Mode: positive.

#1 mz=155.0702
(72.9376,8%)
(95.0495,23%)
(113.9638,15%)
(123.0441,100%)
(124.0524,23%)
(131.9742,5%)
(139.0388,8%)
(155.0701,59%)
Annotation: [M+H]+ of C8H10O3. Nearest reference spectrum Hydroxytyrosol, c1c(CCO)ccc(O)c1O; the fit is partial, so an isomer is as likely. Ambiguous: 3,5-dimethoxyphenol (COc1cc(O)cc(OC)c1) fits too. Belongs to Phenols. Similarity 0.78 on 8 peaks. RT 75 s.
Peak assignments: m/z 155.0701 precursor; m/z 123.0441 C7H7O2+ (loss of CH4O); m/z 95.0495 C6H7O+ (loss of C2H4O2)

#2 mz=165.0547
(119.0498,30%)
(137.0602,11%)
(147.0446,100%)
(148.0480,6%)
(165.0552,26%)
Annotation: Level 2: p-coumaric acid | C9H8O3 | [M+H]+ | O=C(O)C=Cc1ccc(O)cc1 Ambiguous: 3-hydroxycinnamic acid (O=C(O)C=Cc1cccc(O)c1) fits too. (Phenylpropanoids and polyketides / Cinnamic acids and derivatives). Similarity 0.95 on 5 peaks. RT 80 s.
Peak assignments: m/z 165.0552 precursor; m/z 147.0446 C9H7O2+ (loss of H2O); m/z 119.0498 C8H7O+ (loss of CH2O2)

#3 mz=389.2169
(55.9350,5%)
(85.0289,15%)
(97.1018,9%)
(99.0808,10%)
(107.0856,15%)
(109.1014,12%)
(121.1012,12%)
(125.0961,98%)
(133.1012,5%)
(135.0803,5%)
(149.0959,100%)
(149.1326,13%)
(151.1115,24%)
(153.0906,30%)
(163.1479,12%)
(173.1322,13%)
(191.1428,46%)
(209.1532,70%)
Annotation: Putatively icariside B5 (C19H32O8, [M+H]+): CC1(C)CC(=O)C=C(C)C1(O)CCC(C)OC1OC(CO)C(O)C(O)C1O Isomers are not excluded. Belongs to Lipids and lipid-like molecules > Fatty Acyls. RT 101 s.
Peak assignments: m/z 209.1532 C13H21O2+; m/z 191.1428 C13H19O+; m/z 173.1322 C13H17+; m/z 163.1479 C12H19+; m/z 153.0906 C9H13O2+; m/z 151.1115 C10H15O+; m/z 149.1326 C11H17+; m/z 149.0959 C10H13O+; m/z 135.0803 C9H11O+; m/z 125.0961 C8H13O+; m/z 109.1014 C8H13+; m/z 107.0856 C8H11+; m/z 99.0808 C6H11O+; m/z 97.1018 C7H13+; m/z 85.0289 C4H5O2+

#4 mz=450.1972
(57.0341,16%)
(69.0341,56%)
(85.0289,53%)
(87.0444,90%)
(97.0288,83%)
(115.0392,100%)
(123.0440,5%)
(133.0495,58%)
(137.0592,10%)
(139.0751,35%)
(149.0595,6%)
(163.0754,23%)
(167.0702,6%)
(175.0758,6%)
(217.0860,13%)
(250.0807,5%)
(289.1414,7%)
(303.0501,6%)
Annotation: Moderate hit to Darendoside A, OCC1OC(OCCc2ccc(O)cc2)C(OC2OCC(O)(CO)C2O)C(O)C1O; C19H28O11 as [M+NH4]+. The formula is firmer than the structure. Ambiguous: osmanthuside H (OCC1(O)COC(OCC2OC(OCCc3ccc(O)cc3)C(O)C(O)C2O)C1O) fits too. Compound class: Organic oxygen compounds / Organooxygen compounds. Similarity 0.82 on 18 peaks. RT 111 s.
Peak assignments: m/z 217.0860 C13H13O3+; m/z 175.0758 C11H11O2+; m/z 163.0754 C10H11O2+; m/z 133.0495 C5H9O4+; m/z 115.0392 C5H7O3+; m/z 97.0288 C5H5O2+; m/z 87.0444 C4H7O2+; m/z 85.0289 C4H5O2+; m/z 69.0341 C4H5O+; m/z 57.0341 C3H5O+

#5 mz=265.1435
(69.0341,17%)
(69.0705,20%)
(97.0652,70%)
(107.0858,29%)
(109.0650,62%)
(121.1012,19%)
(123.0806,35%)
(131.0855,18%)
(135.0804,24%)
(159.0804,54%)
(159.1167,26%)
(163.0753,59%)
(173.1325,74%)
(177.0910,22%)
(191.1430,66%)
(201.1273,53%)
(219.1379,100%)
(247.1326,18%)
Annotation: [M+H]+ of C15H20O4; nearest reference CC(C(=O)O)=C1CCC2(C)CCC(=O)C(C)C2C1=O, or a close isomer. RT 124 s.
Peak assignments: m/z 247.1326 C15H19O3+ (loss of H2O); m/z 219.1379 C14H19O2+ (loss of CH2O2); m/z 201.1273 C14H17O+ (loss of CH2O2 + H2O); m/z 191.1430 C13H19O+ (loss of C2H2O3); m/z 177.0910 C11H13O2+ (loss of C4H8O2); m/z 173.1325 C13H17+ (loss of C2H4O4); m/z 159.0804 C11H11O+; m/z 135.0804 C9H11O+; m/z 131.0855 C10H11+; m/z 123.0806 C8H11O+; m/z 109.0650 C7H9O+; m/z 107.0858 C8H11+; m/z 97.0652 C6H9O+; m/z 69.0705 C5H9+

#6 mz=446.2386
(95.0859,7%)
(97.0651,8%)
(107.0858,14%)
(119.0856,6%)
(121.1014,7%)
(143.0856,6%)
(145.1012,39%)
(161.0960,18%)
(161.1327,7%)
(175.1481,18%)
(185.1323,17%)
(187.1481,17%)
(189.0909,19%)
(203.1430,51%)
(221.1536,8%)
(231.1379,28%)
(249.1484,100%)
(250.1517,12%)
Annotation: [M+NH4]+ of C21H32O9; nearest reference C=CC1(C)CC(O)C2C(C)C(=O)OC2C1C(C)=COC1OC(CO)C(O)C(O)C1O, or a close isomer. Class: Lipids and lipid-like molecules > Prenol lipids. RT 134 s.
Peak assignments: m/z 249.1484 C15H21O3+; m/z 231.1379 C15H19O2+; m/z 221.1536 C14H21O2+; m/z 203.1430 C14H19O+; m/z 185.1323 C14H17+; m/z 175.1481 C13H19+; m/z 161.0960 C11H13O+; m/z 143.0856 C11H11+; m/z 119.0856 C9H11+; m/z 107.0858 C8H11+; m/z 97.0651 C6H9O+; m/z 95.0859 C7H11+

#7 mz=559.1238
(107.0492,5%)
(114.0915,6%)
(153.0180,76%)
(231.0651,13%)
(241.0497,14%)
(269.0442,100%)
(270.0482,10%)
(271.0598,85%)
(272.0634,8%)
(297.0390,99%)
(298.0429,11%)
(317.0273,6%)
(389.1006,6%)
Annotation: Neutral formula C30H22O11 ([M+H]+); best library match Garcinia biflavonoid 1, SMILES O=C1c2c(O)cc(O)c(C3C(=O)c4c(O)cc(O)cc4OC3c3ccc(O)cc3)c2OC(c2ccc(O)cc2)C1O. Isomers are not excluded. Belongs to Flavonoids. RT 176 s.
Peak assignments: m/z 297.0390 C16H9O6+; m/z 271.0598 C15H11O5+; m/z 269.0442 C15H9O5+; m/z 241.0497 C14H9O4+; m/z 231.0651 C13H11O4+; m/z 153.0180 C7H5O4+; m/z 107.0492 C7H7O+

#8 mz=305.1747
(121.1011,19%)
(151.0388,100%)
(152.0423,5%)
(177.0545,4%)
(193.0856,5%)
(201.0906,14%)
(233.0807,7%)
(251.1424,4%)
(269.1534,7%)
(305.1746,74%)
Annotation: Formula C18H24O4, ion [M+H]+. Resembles 2,6-dihydroxy-7-methoxy-1,1,4a-trimethyl-3,4,10,10a-tetrahydro-2H-phenanthren-9-one (COc1cc2c(cc1O)C1(C)CCC(O)C(C)(C)C1CC2=O) but not peak for peak; possibly an isomer. Belongs to Lipids and lipid-like molecules / Prenol lipids. RT 197 s.
Peak assignments: m/z 305.1746 precursor; m/z 269.1534 C18H21O2+ (loss of 2 H2O); m/z 201.0906 C13H13O2+; m/z 193.0856 C11H13O3+; m/z 177.0545 C10H9O3+; m/z 151.0388 C8H7O3+

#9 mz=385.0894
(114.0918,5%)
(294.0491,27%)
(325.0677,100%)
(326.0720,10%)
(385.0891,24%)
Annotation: [M+Na]+, C18H18O8, c1(C(=O)OC)c(O)cc(C)cc1Oc1c(OC)cc(O)cc1C(=O)OC, methyl asterrate [level 2]. Class: Benzenoids / Benzene and substituted derivatives. RT 233 s.
Peak assignments: m/z 385.0891 precursor; m/z 325.0677 C16H14NaO6+ (loss of C2H4O2); m/z 294.0491 C15H11NaO5+•

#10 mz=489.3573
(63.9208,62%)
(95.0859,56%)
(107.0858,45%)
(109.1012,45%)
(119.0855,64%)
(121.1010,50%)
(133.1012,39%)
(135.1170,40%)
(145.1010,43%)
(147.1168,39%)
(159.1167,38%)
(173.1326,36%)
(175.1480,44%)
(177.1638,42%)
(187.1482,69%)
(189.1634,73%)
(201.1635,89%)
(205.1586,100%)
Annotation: C30H48O5, [M+H]+: euscaphic acid or an isomer (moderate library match). CC1CCC2(C(=O)O)CCC3(C)C(=CCC4C5(C)CC(O)C(O)C(C)(C)C5CCC43C)C2C1(C)O Ambiguous: arjunic acid (CC1(C)CCC2(C(=O)O)CCC3(C)C(=CCC4C5(C)CC(O)C(O)C(C)(C)C5CCC43C)C2C1O) fits too. Class: Lipids and lipid-like molecules / Prenol lipids. RT 234 s.
Peak assignments: m/z 205.1586 C14H21O+; m/z 201.1635 C15H21+; m/z 189.1634 C14H21+; m/z 187.1482 C14H19+; m/z 177.1638 C13H21+; m/z 175.1480 C13H19+; m/z 173.1326 C13H17+; m/z 119.0855 C9H11+; m/z 109.1012 C8H13+; m/z 107.0858 C8H11+

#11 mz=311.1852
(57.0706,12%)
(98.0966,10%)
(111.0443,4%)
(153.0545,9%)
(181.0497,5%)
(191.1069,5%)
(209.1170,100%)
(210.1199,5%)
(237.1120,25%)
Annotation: C18H26NO2, [M+Na]+: pranolium or an isomer (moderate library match). C(C(O)COc1cccc2ccccc12)[N+](C)(C)C(C)C. Belongs to Naphthalenes. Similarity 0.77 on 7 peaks. RT 271 s.
Peak assignments: m/z 237.1120 C14H16NNaO+•; m/z 209.1170 C13H16NNa+•; m/z 191.1069 C12H15O2+; m/z 111.0443 C6H7O2+; m/z 57.0706 C4H9+

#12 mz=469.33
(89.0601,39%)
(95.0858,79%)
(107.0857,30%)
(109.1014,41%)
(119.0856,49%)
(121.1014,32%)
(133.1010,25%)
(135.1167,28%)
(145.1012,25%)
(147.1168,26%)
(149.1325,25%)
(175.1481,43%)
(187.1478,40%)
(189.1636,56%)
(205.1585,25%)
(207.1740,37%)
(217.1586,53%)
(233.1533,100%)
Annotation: Ion C30H45O4+; neutral C30H44O4, RDBE 9; structure open. RT 403 s.
Peak assignments: m/z 233.1533 C15H21O2+; m/z 217.1586 C15H21O+; m/z 207.1740 C14H23O+; m/z 205.1585 C14H21O+; m/z 189.1636 C14H21+; m/z 187.1478 C14H19+; m/z 175.1481 C13H19+; m/z 149.1325 C11H17+; m/z 119.0856 C9H11+; m/z 109.1014 C8H13+; m/z 107.0857 C8H11+; m/z 95.0858 C7H11+

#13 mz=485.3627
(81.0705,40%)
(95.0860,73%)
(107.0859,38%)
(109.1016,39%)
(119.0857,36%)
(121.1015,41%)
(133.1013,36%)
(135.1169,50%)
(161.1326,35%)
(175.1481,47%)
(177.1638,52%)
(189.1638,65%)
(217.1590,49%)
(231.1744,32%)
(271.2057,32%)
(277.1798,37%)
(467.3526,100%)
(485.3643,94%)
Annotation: Best formula C31H48O4 as [M+H]+; not identified further. RT 414 s.
Peak assignments: m/z 485.3643 precursor; m/z 467.3526 C31H47O3+ (loss of H2O); m/z 277.1798 C17H25O3+; m/z 271.2057 C19H27O+; m/z 231.1744 C16H23O+; m/z 217.1590 C15H21O+; m/z 189.1638 C14H21+; m/z 177.1638 C13H21+; m/z 175.1481 C13H19+; m/z 161.1326 C12H17+; m/z 119.0857 C9H11+; m/z 109.1016 C8H13+; m/z 107.0859 C8H11+; m/z 95.0860 C7H11+; m/z 81.0705 C6H9+

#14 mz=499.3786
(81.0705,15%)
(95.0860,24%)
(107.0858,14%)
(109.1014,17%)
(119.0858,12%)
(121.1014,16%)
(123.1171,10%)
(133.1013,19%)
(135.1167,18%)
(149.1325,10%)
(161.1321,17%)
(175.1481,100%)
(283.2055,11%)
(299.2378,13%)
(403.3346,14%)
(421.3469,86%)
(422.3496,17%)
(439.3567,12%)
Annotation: Formula C32H50O4, ion [M+H]+. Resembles 2a-Acetoxy-3,22-stictandione (CC(=O)OC1CC2(C)C(CCC3(C)C2CCC2C4(C)CCC(C)(C)C(=O)C4CCC23C)C(C)(C)C1=O) but not peak for peak; possibly an isomer. RT 493 s.
Peak assignments: m/z 439.3567 C30H47O2+ (loss of C2H4O2); m/z 421.3469 C30H45O+ (loss of C2H6O3); m/z 175.1481 C13H19+; m/z 161.1321 C12H17+; m/z 149.1325 C11H17+; m/z 119.0858 C9H11+; m/z 109.1014 C8H13+; m/z 107.0858 C8H11+; m/z 95.0860 C7H11+; m/z 81.0705 C6H9+

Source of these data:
Organism: Euphorbiaceae
Acquired on: Q-Exactive Plus
Preparation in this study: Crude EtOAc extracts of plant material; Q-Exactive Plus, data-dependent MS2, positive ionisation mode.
Run details: setting: New Caledonia; method: Q-Exactive Plus, ddMS2, positive mode; extract: ethyl acetate; material: plant crude extract
Title: New Caledonian Euphorbiaceae part1
